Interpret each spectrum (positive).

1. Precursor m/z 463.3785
55.055 15 C4H7+
57.071 35 C4H9+
69.071 28 C5H9+
71.086 26 C5H11+
79.055 6 C6H7+
81.071 23 C6H9+
83.086 21 C6H11+
85.102 15 C6H13+
93.070 8 C7H9+
95.086 20 C7H11+
97.102 13 C7H13+
105.070 6 C8H9+
107.086 7 C8H11+
109.065 14 C7H9O+
109.102 9 C8H13+
111.117 8 C8H15+
123.081 10 C8H11O+
125.060 18 C7H9O2+
127.076 43 C7H11O2+
137.060 8 C8H9O2+
139.075 100 C8H11O2+
151.075 8 C9H11O2+
177.091 16 C11H13O2+
319.299 12
347.331 17 C24H43O+ (loss of C5H8O3)
417.373 19 C28H49O2+ (loss of CH2O2)
445.368 86 C29H49O3+ (loss of H2O)
463.379 79 C29H51O4+ (precursor)
Assignment: Ion formula C29H51O4+; adduct and structure open. CE 27.5.

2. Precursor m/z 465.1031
61.029 6 C2H5O2+
85.029 5 C4H5O2+
91.039 4 C3H7O3+
97.029 4 C5H5O2+
137.024 4 C7H5O3+
153.018 5 C7H5O4+
165.019 2 C8H5O4+
229.049 4 C13H9O4+
257.044 3 C14H9O5+
303.050 100 C15H11O7+ (loss of C6H10O5)
Assignment: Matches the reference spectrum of Hyperoside. Formula C21H20O12, ion [M+H]+, structure OC1C(Oc2c(-c3ccc(O)c(O)c3)oc3cc(O)cc(O)c3c2=O)OC(CO)C(O)C1O. Stereochemistry is not determined. Belongs to Phenylpropanoids and polyketides > Flavonoids. CE 27.5.

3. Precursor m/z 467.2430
79.055 30 C6H7+
81.034 28 C5H5O+
91.055 34 C7H7+
93.070 29 C7H9+
95.050 54 C6H7O+
105.070 58 C8H9+
107.086 26 C8H11+
119.086 69 C9H11+
131.086 29 C10H11+
133.065 32 C9H9O+
143.086 26 C11H11+
145.065 30 C10H9O+
145.101 47 C11H13+
147.080 31 C10H11O+
157.101 37 C12H13+
169.101 31 C13H13+
173.096 30 C12H13O+
185.096 27 C13H13O+
213.128 48 C15H17O+
221.133 25 C17H17+
333.221 26 C24H29O+ (loss of C4H6O5)
343.206 67 C25H27O+ (loss of C3H8O5)
361.216 94 C25H29O2+ (loss of C3H6O4)
371.201 28 C26H27O2+ (loss of C2H8O4)
389.211 57 C26H29O3+ (loss of C2H6O3)
407.221 32
449.234 33 C28H33O5+ (loss of H2O)
467.242 100 C28H35O6+ (precursor)
Assignment: Ion formula C28H35O6+; adduct and structure open. CE 27.5.

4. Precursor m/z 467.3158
67.055 8 C5H7+
79.055 17 C6H7+
81.071 64 C6H9+
91.055 13 C7H7+
93.070 13 C7H9+
95.086 11 C7H11+
105.070 15 C8H9+
107.086 14 C8H11+
109.065 31 C7H9O+
119.086 12 C9H11+
121.102 8 C9H13+
131.086 10 C10H11+
133.101 11 C10H13+
135.081 16 C9H11O+
137.096 11 C9H13O+
143.086 8 C11H11+
145.101 11 C11H13+
147.117 8 C11H15+
149.096 10 C10H13O+
157.101 13 C12H13+
159.117 8 C12H15+
171.117 7 C13H15+
175.112 10 C12H15O+
287.201 12 C19H27O2+ (loss of C11H16O2)
377.247 14 C26H33O2+ (loss of C4H10O2)
395.258 100 C26H35O3+ (loss of C4H8O)
449.306 8 C30H41O3+ (loss of H2O)
467.316 26 C30H43O4+ (precursor)
Assignment: Ion formula C30H43O4+; adduct and structure open. CE 27.5.

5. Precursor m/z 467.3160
67.055 9 C5H7+
79.055 7 C6H7+
81.071 16 C6H9+
83.050 15 C5H7O+
91.055 10 C7H7+
93.070 14 C7H9+
95.086 16 C7H11+
105.070 16 C8H9+
107.086 16 C8H11+
109.102 12 C8H13+
119.086 18 C9H11+
121.101 9 C9H13+
123.117 7 C9H15+
131.086 10 C10H11+
133.101 12 C10H13+
135.081 7 C9H11O+
143.086 9 C11H11+
145.101 15 C11H13+
147.117 9 C11H15+
157.102 12 C12H13+
159.117 11 C12H15+
171.117 9 C13H15+
183.117 7 C14H15+
185.133 7 C14H17+
395.259 14 C26H35O3+ (loss of C4H8O)
431.295 7 C30H39O2+ (loss of 2 H2O)
449.305 22 C30H41O3+ (loss of H2O)
467.314 100 C30H43O4+ (precursor)
Assignment: Ion formula C30H43O4+; adduct and structure open. CE 27.5.

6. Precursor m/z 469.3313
55.055 12 C4H7+
67.055 18 C5H7+
69.071 15 C5H9+
81.071 23 C6H9+
83.050 12 C5H7O+
91.055 8 C7H7+
93.070 17 C7H9+
95.086 52 C7H11+
105.070 11 C8H9+
107.086 16 C8H11+
109.102 20 C8H13+
119.086 15 C9H11+
121.065 10 C8H9O+
121.101 15 C9H13+
123.081 8 C8H11O+
123.117 19 C9H15+
133.101 10 C10H13+
145.101 11 C11H13+
157.101 12 C12H13+
159.117 12 C12H15+
173.132 7 C13H17+
183.117 7 C14H15+
185.133 11 C14H17+
225.164 24 C17H21+
227.180 8 C17H23+
327.231 9
451.321 55 C30H43O3+ (loss of H2O)
469.332 100 C30H45O4+ (precursor)
Assignment: Ion formula C30H45O4+; adduct and structure open. CE 27.5.

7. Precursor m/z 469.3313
67.055 20 C5H7+
81.071 30 C6H9+
93.070 33 C7H9+
95.086 33 C7H11+
105.070 28 C8H9+
107.086 35 C8H11+
109.102 22 C8H13+
119.086 41 C9H11+
121.101 25 C9H13+
133.101 21 C10H13+
145.101 31 C11H13+
147.117 21 C11H15+
157.101 24 C12H13+
159.117 46 C12H15+
169.101 19 C13H13+
171.117 23 C13H15+
173.133 34 C13H17+
183.117 26 C14H15+
185.133 18 C14H17+
223.148 29 C17H19+
225.164 35 C17H21+
291.211 18 C22H27+ (loss of C8H18O4)
297.221 19
309.221 58 C22H29O+ (loss of C8H16O3)
327.232 100 C22H31O2+ (loss of C8H14O2)
433.310 25
451.320 60 C30H43O3+ (loss of H2O)
469.331 47 C30H45O4+ (precursor)
Assignment: Ion formula C30H45O4+; adduct and structure open. CE 27.5.

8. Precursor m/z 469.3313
81.072 11
91.056 10
93.072 11
95.087 11
105.070 13 C8H9+
107.086 11 C8H11+
119.086 16 C9H11+
121.101 10 C9H13+
131.086 11 C10H11+
133.101 20 C10H13+
143.085 11 C11H11+
145.101 17 C11H13+
157.101 18 C12H13+
159.117 15 C12H15+
171.117 15 C13H15+
173.132 14 C13H17+
183.117 13 C14H15+
185.133 11 C14H17+
197.133 17 C15H17+
199.148 20 C15H19+
225.164 13 C17H21+
311.236 11
379.263 15 C26H35O2+ (loss of C4H10O2)
393.279 23 C27H37O2+ (loss of C3H8O2)
411.289 11
433.310 21 C30H41O2+ (loss of 2 H2O)
451.321 100 C30H43O3+ (loss of H2O)
469.331 86 C30H45O4+ (precursor)
Assignment: Ion formula C30H45O4+; adduct and structure open. CE 27.5.

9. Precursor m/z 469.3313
67.055 28 C5H7+
81.071 71 C6H9+
91.055 39 C7H7+
93.071 73 C7H9+
95.086 83 C7H11+
105.070 66 C8H9+
107.086 76 C8H11+
109.102 55 C8H13+
111.081 35 C7H11O+
119.086 73 C9H11+
121.102 64 C9H13+
131.086 43 C10H11+
133.101 65 C10H13+
135.117 33 C10H15+
145.101 64 C11H13+
147.117 48 C11H15+
149.133 55 C11H17+
157.101 32 C12H13+
159.117 68 C12H15+
161.133 42 C12H17+
173.133 42 C13H17+
185.133 33 C14H17+
187.148 31 C14H19+
189.164 47 C14H21+
201.164 36 C15H21+
439.321 42 C29H43O3+ (loss of CH2O)
451.321 80 C30H43O3+ (loss of H2O)
469.332 100 C30H45O4+ (precursor)
Assignment: Ion C30H45O4+, likely [M+H]+ of C30H44O4; structure open. Likely class: Prenol lipids. CE 27.5.
Chance of each structure for C30H44O4 [M+H]+: CC1(C(=O)O)CCC2(C)CCC3(C)C(=C2C1)CC(=O)C1C2(C)CCC(=O)C(C)(C)C2CCC13C 0.08 | CC1(C)CCC23CCC4(C)C(CCC5C6(C)CC(=O)C(=O)C(C)(C)C6CCC54C)C2C1OC3=O 0.03 | none of these 0.89

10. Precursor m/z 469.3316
55.055 6 C4H7+
67.055 11 C5H7+
69.071 9 C5H9+
81.071 8 C6H9+
83.050 17 C5H7O+
93.070 9 C7H9+
95.086 16 C7H11+
105.070 7 C8H9+
107.086 10 C8H11+
109.065 6 C7H9O+
109.102 5 C8H13+
111.081 9 C7H11O+
119.086 8 C9H11+
121.102 7 C9H13+
123.081 83 C8H11O+
133.101 9 C10H13+
145.102 7 C11H13+
147.117 5 C11H15+
153.091 7 C9H13O2+
157.101 8 C12H13+
159.117 6 C12H15+
171.117 6 C13H15+
173.133 8 C13H17+
185.133 6 C14H17+
191.143 6 C13H19O+
433.310 10 C30H41O2+ (loss of 2 H2O)
451.321 100 C30H43O3+ (loss of H2O)
469.331 6 C30H45O4+ (precursor)
Assignment: Ion formula C30H45O4+; adduct and structure open. CE 27.5.

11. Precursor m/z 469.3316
69.071 12 C5H9+
81.071 16 C6H9+
93.071 23 C7H9+
95.086 28 C7H11+
105.070 16 C8H9+
107.086 19 C8H11+
109.102 14 C8H13+
119.086 22 C9H11+
121.102 41 C9H13+
123.117 11 C9H15+
133.101 16 C10H13+
143.086 12 C11H11+
145.101 21 C11H13+
149.096 26 C10H13O+
157.101 46 C12H13+
159.117 19 C12H15+
171.117 26 C13H15+
173.133 12 C13H17+
183.117 13 C14H15+
185.133 15 C14H17+
211.149 11 C16H19+
223.148 15 C17H19+
257.190 22 C18H25O+
309.221 99 C22H29O+ (loss of C8H16O3)
327.232 28 C22H31O2+ (loss of C8H14O2)
433.311 31 C30H41O2+ (loss of 2 H2O)
451.321 100 C30H43O3+ (loss of H2O)
469.332 48 C30H45O4+ (precursor)
Assignment: Ion formula C30H45O4+; adduct and structure open. CE 27.5.

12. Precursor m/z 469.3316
81.070 11 C6H9+
93.070 12 C7H9+
95.086 12 C7H11+
105.070 16 C8H9+
107.086 13 C8H11+
119.086 21 C9H11+
131.086 14 C10H11+
133.101 18 C10H13+
143.086 12 C11H11+
145.101 18 C11H13+
157.102 21 C12H13+
159.117 14 C12H15+
169.102 11 C13H13+
171.117 15 C13H15+
173.133 12 C13H17+
183.117 15 C14H15+
185.133 14 C14H17+
197.133 17 C15H17+
199.148 24 C15H19+
209.133 10 C16H17+
225.164 12 C17H21+
311.237 13
379.264 16 C26H35O2+ (loss of C4H10O2)
393.279 27 C27H37O2+ (loss of C3H8O2)
411.289 11
433.311 20 C30H41O2+ (loss of 2 H2O)
451.321 100 C30H43O3+ (loss of H2O)
469.331 72 C30H45O4+ (precursor)
Assignment: Ion formula C30H45O4+; adduct and structure open. CE 27.5.

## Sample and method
Source given for the study: Melia azedarach
MS platform: Q Exactive
Title: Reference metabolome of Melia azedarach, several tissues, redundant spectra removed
